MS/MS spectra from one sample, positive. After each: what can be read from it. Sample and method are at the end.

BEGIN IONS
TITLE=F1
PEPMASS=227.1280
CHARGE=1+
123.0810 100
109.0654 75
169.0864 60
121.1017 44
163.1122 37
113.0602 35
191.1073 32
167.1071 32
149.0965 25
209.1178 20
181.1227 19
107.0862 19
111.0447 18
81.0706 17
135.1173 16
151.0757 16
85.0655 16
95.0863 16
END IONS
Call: Fragments: 169.0864 C9H13O3+, 163.1122 C11H15O+, 123.0810 C8H11O+, 121.1017 C9H13+, 113.0602 C6H9O2+, 109.0654 C7H9O+. Composition C12H19O4+; not identified further. tR 12.7 min.

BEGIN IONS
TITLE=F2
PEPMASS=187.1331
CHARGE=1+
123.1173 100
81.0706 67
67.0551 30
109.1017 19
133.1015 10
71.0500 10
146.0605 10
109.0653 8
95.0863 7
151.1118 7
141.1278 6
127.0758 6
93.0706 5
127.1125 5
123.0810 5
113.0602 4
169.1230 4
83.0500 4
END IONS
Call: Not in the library, but it fragments like 3-hydroxy-8-undecenoic acid (CCC=CCCCCC(O)CC(=O)O) offset by -14.0157 = -CH2. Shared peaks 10, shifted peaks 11. So [M+H]+ of C10H18O3. Treat the relationship as a lead only. tR 12.7 min.

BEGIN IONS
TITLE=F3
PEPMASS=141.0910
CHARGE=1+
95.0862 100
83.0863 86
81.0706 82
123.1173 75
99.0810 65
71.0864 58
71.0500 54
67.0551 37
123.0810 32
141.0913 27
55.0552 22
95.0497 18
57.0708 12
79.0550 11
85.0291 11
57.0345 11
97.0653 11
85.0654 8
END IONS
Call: Fragment formulas: 99.0810 C6H11O+, 95.0862 C7H11+, 83.0863 C6H11+, 81.0706 C6H9+, 71.0864 C5H11+, 71.0500 C4H7O+. Composition C8H13O2+; not identified further. tR 12.8 min.

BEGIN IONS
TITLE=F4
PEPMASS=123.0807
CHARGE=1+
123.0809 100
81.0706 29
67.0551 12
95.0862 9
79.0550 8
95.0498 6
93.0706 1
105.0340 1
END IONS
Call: Peaks explained: 95.0862 C7H11+, 81.0706 C6H9+, 67.0551 C5H7+. Composition C8H11O+; not identified further. tR 12.8 min.

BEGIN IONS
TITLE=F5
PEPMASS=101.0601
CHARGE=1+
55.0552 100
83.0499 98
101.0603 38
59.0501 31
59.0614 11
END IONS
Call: Fragment formulas: 83.0499 C5H7O+, 55.0552 C4H7+. Composition C5H9O2+; not identified further. May be an in-source fragment. tR 12.8 min.

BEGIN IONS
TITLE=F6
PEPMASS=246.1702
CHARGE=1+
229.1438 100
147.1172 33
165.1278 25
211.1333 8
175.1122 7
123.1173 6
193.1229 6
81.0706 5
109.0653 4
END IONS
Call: Fragments: 229.1438 C12H21O4+, 165.1278 C11H17O+, 147.1172 C11H15+. Composition C12H24NO4+; not identified further. tR 12.7 min.

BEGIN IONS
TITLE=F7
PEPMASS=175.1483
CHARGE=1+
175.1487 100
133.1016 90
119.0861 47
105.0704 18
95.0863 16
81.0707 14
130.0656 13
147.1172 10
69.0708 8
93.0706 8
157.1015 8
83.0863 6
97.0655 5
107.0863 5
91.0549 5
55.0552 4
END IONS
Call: Assigned ions: 133.1016 C10H13+, 119.0861 C9H11+, 105.0704 C8H9+. Composition C13H19+; not identified further. tR 12.8 min.

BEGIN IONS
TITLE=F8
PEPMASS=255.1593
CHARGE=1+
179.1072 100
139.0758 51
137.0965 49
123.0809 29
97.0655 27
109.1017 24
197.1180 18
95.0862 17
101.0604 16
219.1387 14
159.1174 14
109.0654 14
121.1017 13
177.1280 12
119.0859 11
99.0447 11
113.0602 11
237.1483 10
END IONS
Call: Assigned ions: 179.1072 C11H15O2+, 139.0758 C8H11O2+. Composition C14H23O4+; not identified further. tR 12.7 min.

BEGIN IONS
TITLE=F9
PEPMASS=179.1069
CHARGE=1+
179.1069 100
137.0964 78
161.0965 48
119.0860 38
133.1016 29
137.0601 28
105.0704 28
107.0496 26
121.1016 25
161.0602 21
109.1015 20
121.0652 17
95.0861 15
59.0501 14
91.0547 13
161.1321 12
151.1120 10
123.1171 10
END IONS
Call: Fragment formulas: 161.0965 C11H13O+, 137.0964 C9H13O+, 133.1016 C10H13+, 119.0860 C9H11+. Composition C11H15O2+; not identified further. Likely class: Organooxygen compounds. tR 12.7 min.

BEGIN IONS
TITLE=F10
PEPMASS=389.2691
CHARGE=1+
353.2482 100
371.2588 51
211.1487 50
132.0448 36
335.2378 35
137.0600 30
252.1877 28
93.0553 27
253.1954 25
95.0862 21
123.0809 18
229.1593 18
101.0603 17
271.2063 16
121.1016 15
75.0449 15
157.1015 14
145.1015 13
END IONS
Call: Main product ions: 371.2588 C24H35O3+, 353.2482 C24H33O2+, 335.2378 C24H31O+, 211.1487 C16H19+. Composition C24H37O4+; not identified further. Likely class: Steroids and steroid derivatives. tR 12.8 min.

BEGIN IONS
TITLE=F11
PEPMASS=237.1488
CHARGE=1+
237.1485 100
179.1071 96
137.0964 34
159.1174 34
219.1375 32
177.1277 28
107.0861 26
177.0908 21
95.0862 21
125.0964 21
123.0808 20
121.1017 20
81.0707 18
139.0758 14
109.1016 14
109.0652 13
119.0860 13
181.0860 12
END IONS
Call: Composition C14H21O3+; not identified further. tR 12.7 min.

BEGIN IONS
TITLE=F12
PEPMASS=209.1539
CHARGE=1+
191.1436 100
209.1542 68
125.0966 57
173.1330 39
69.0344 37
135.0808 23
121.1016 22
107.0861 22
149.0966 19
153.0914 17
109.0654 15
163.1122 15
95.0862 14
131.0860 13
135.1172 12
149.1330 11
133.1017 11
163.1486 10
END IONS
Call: Main product ions: 191.1436 C13H19O+, 173.1330 C13H17+, 135.0808 C9H11O+, 125.0966 C8H13O+, 121.1016 C9H13+, 69.0344 C4H5O+. Composition C13H21O2+; not identified further. tR 12.7 min.

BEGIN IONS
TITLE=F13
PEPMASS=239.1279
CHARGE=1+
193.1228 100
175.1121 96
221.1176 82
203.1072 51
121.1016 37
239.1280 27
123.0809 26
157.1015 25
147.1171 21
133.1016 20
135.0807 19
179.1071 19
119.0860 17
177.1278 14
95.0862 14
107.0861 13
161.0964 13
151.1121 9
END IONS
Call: Fragments: 193.1228 C12H17O2+, 175.1121 C12H15O+. Level 3: related to the [M+H]+ ion of a known compound, CC(C(=O)O)=C1CCC2(C)CCC(=O)C(C)C2C1=O, with -C2H2 (-26.0157 Da). 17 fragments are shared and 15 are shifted. Formula C13H18O4, [M+H]+. The formula is firmer than the structure. tR 12.8 min.

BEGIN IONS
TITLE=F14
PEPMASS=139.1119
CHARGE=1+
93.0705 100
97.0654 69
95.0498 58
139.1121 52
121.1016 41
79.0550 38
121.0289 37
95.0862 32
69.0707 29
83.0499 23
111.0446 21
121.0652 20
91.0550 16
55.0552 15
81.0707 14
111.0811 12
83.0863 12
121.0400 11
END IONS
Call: Peaks explained: 121.1016 C9H13+, 97.0654 C6H9O+, 95.0862 C7H11+, 95.0498 C6H7O+, 93.0705 C7H9+, 79.0550 C6H7+. Composition C9H15O+; not identified further. tR 12.8 min.

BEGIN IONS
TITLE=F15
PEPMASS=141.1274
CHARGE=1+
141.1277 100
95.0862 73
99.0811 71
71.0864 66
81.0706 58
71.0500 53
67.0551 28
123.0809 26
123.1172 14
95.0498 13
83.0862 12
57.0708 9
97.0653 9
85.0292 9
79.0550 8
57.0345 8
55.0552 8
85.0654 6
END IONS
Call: Main product ions: 99.0811 C6H11O+, 95.0862 C7H11+, 71.0864 C5H11+. C9H17O+; most likely C9H16O as [M+H]+. No structure assigned. tR 12.8 min.

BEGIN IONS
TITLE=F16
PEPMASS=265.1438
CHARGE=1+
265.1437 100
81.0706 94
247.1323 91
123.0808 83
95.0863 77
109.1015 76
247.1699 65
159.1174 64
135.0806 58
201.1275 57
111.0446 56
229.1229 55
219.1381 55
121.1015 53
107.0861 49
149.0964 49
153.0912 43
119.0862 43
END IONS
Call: Peaks explained: 159.1174 C12H15+, 135.0806 C9H11O+, 123.0808 C8H11O+, 109.1015 C8H13+, 95.0863 C7H11+, 81.0706 C6H9+. Composition C15H21O4+; not identified further. tR 12.7 min.

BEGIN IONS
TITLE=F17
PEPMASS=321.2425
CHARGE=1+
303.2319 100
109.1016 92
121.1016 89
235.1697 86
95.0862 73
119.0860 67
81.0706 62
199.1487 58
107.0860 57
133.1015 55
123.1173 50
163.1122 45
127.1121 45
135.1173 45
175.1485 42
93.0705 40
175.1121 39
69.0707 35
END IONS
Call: C20H33O3+; most likely C20H32O3 as [M+H]+. No structure assigned. tR 12.8 min.
Structure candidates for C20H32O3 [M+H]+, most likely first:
- 7% C=CC1(C)CCC2C(C)(O1)C(O)C=C1C(C)(C)CCC(O)C12C
- 3% 6-Oxocativic acid, CC1=CC(=O)C2C(C)(C)CCCC2(C)C1CCC(C)CC(=O)O
- 90% other

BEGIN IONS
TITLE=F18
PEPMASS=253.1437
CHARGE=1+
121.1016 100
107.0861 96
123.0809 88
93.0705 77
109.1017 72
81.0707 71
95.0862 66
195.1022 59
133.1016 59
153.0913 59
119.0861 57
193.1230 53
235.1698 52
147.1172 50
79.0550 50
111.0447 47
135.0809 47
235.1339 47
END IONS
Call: Peaks explained: 123.0809 C8H11O+, 121.1016 C9H13+, 107.0861 C8H11+, 93.0705 C7H9+. C14H21O4+; most likely C14H20O4 as [M+H]+. No structure assigned. tR 12.7 min.

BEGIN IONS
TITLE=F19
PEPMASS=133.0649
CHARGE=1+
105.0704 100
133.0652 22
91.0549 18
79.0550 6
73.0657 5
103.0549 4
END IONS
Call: Composition C9H9O+; not identified further. tR 12.8 min.

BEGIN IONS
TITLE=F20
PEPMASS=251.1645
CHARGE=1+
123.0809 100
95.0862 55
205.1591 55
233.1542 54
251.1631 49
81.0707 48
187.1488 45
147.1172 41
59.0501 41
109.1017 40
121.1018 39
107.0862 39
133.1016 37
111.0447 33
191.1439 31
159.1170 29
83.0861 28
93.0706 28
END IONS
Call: Peaks explained: 123.0809 C8H11O+, 95.0862 C7H11+. C15H23O3+; most likely C15H22O3 as [M+H]+. No structure assigned. tR 12.7 min.

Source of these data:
Sample origin: Mus musculus
Acquired on: Q-Exactive
Study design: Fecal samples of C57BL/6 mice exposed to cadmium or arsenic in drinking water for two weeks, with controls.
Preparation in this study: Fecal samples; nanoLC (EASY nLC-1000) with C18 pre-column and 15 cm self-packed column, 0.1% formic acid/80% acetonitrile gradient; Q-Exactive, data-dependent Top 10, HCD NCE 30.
Sample: strain: C57BL/6; time: 2 weeks exposure; method: nanoLC Q-Exactive positive DDA; material: feces; medium: drinking water
Study: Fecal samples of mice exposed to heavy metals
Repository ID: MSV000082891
